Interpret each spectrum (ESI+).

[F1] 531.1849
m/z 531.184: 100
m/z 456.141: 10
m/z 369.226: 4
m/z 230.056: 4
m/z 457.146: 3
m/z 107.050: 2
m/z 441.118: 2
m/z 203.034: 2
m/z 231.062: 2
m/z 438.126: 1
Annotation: C25H32NaO11+; most likely C25H32O11 as [M+Na]+. No structure assigned. Another ion of the same compound would help confirm this. tR 11.1 min.
Peaks: 107.050 = C7H7O+; 230.056 = C11H11NaO4+•; 441.118 = C21H22NaO9+ (C4H10O2 lost); 456.141 = C22H25NaO9+•; 531.184 = C25H32NaO11+ precursor

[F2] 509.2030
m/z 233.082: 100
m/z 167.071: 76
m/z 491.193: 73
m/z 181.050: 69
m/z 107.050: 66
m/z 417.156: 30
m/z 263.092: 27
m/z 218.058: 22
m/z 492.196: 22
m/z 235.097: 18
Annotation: C25H33O11+; most likely C25H32O11 as [M+H]+. No structure assigned. tR 11.1 min.
Peaks: 107.050 = C7H7O+; 167.071 = C9H11O3+; 181.050 = C9H9O4+; 218.058 = C12H10O4+•; 233.082 = C13H13O4+; 235.097 = C13H15O4+; 263.092 = C14H15O5+; 417.156 = C22H25O8+ (C3H8O3 lost); 491.193 = C25H31O10+ (H2O lost)

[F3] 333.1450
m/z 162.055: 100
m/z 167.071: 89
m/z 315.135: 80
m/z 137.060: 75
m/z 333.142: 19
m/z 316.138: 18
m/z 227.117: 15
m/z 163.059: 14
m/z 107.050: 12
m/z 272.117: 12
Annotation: Ion formula C17H21N2O5+; adduct and structure open. tR 11.1 min.
Peaks: 107.050 = C7H7O+; 137.060 = C8H9O2+ (C9H12N2O3 lost); 162.055 = C9H8NO2+ (C8H13NO3 lost); 167.071 = C9H11O3+ (C8H10N2O2 lost); 227.117 = C11H17NO4+•; 272.117 = C15H16N2O3+•; 315.135 = C17H19N2O4+ (H2O lost)

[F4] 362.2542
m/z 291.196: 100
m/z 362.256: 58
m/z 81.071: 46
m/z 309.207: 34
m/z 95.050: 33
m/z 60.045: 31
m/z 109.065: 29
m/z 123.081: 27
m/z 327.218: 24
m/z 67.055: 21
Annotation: Ion formula C18H36NO6+; adduct and structure open. tR 11.1 min.
Peaks: 67.055 = C5H7+; 81.071 = C6H9+; 95.050 = C6H7O+; 109.065 = C7H9O+; 123.081 = C8H11O+; 291.196 = C18H27O3+ (H9NO3 lost); 327.218 = C18H31O5+ (H2O + NH3 lost); 362.256 = C18H36NO6+ precursor

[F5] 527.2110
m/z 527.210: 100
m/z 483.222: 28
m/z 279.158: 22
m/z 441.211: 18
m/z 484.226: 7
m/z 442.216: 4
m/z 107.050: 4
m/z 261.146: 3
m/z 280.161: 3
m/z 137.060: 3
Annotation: C23H36NaO12+; most likely C23H36O12 as [M+Na]+. No structure assigned. tR 11.2 min.
Peaks: 107.050 = C7H7O+; 137.060 = C8H9O2+; 279.158 = C14H24NaO4+; 441.211 = C20H34NaO9+ (C3H2O3 lost); 483.222 = C22H36NaO10+ (CO2 lost); 527.210 = C23H36NaO12+ precursor

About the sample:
Species: Cyrtopodium glutiniferum
Instrument: Q Exactive Plus
Preparation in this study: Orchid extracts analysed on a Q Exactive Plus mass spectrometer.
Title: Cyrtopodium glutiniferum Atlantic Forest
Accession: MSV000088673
